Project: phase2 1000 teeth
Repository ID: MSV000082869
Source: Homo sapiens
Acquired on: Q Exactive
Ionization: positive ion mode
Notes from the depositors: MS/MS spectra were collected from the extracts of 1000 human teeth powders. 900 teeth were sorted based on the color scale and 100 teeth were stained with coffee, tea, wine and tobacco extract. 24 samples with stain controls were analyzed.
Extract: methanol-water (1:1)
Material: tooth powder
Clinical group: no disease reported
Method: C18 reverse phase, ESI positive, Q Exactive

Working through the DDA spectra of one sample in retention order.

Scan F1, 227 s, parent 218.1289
105.070  199 <C8H9+>
117.070  32
134.060  191 <C8H8NO+ (loss of C4H8N2)>
159.117  38
175.075  50
176.082  999 <C9H10N3O+ (loss of C3H6)>
218.130  143 <precursor>
ID: C12H16N3O+; most likely C12H15N3O as [M+H]+. No structure assigned. Class: Azoles.
Structure candidates for C12H15N3O [M+H]+, most likely first: 5-(4-propan-2-yloxyphenyl)-1H-imidazol-2-amine, CC(C)Oc1ccc(-c2cnc(N)[nH]2)cc1: 0.30 | 5-(2-propan-2-yloxyphenyl)-1H-imidazol-2-amine, CC(C)Oc1ccccc1-c1cnc(N)[nH]1: 0.05 | something else: 0.65

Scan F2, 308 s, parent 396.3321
81.070  23
85.101  182 <C6H13+>
89.060  999 <C4H9O2+>
99.117  23
102.055  29
104.071  22
109.101  21
133.086  587 <C6H13O3+>
151.097  28
176.072  22
177.112  109 <C8H17O4+>
195.124  27
229.217  37
239.150  296 <C10H23O6+>
273.243  24
327.184  21
354.206  21
360.267  93
379.306  334 <C20H43O6+ (loss of NH3)>
ID: C20H46NO6+; most likely C20H42O6 as [M+NH4]+. No structure assigned. Class: Organooxygen compounds.
Structure candidates for C20H42O6 [M+NH4]+, most likely first: 2-[2-[2-[2-(2-decoxyethoxy)ethoxy]ethoxy]ethoxy]ethanol, CCCCCCCCCCOCCOCCOCCOCCOCCO: 0.52 | CCCCC(C)CCCCOCCOCCOCCOCCOCCO: 0.06 | CCCCCCC(C)CCOCCOCCOCCOCCOCCO: 0.05 | CC(C)CCCCCCCOCCOCCOCCOCCOCCO: 0.04 | CCCCCC(C)CCCOCCOCCOCCOCCOCCO: 0.04 | something else: 0.29

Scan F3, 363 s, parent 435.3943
93.070  22
95.085  26
107.085  32
109.101  127 <C8H13+>
121.101  21
135.117  26
137.096  24
154.123  999 <C9H16NO+>
171.149  774 <C9H19N2O+>
335.127  23
418.370  44 <C27H48NO2+ (loss of NH3)>
ID: The ion is C27H51N2O2+.

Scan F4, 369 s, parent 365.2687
81.070  64 <C6H9+>
85.065  56 <C5H9O+>
93.070  21
95.086  104 <C7H11+>
107.085  36
109.065  39
109.101  69 <C8H13+>
123.117  44 <C9H15+>
135.117  62 <C10H15+>
193.122  101 <C12H17O2+>
263.201  999 <C17H27O2+>
347.259  176 <C22H35O3+ (loss of H2O)>
347.296  45
ID: The ion is C22H37O4+.

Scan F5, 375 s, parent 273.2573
81.070  515 <C6H9+>
83.086  78 <C6H11+>
93.070  166 <C7H9+>
95.086  581 <C7H11+>
97.101  135 <C7H13+>
105.070  179 <C8H9+>
107.085  376 <C8H11+>
109.101  430 <C8H13+>
111.117  61 <C8H15+>
119.085  188 <C9H11+>
121.101  432 <C9H13+>
123.117  333 <C9H15+>
125.096  215
133.102  81 <C10H13+>
135.117  339 <C10H15+>
147.117  88 <C11H15+>
149.133  559 <C11H17+>
161.132  87 <C12H17+>
163.148  410 <C12H19+>
175.148  141 <C13H19+ (loss of C7H14)>
177.164  208 <C13H21+ (loss of C7H12)>
189.091  154
189.164  64 <C14H21+ (loss of C6H12)>
191.179  85 <C14H23+ (loss of C6H10)>
203.179  240 <C15H23+ (loss of C5H10)>
217.195  183 <C16H25+ (loss of C4H8)>
231.139  234
273.257  999 <precursor>
ID: The ion is C20H33+.
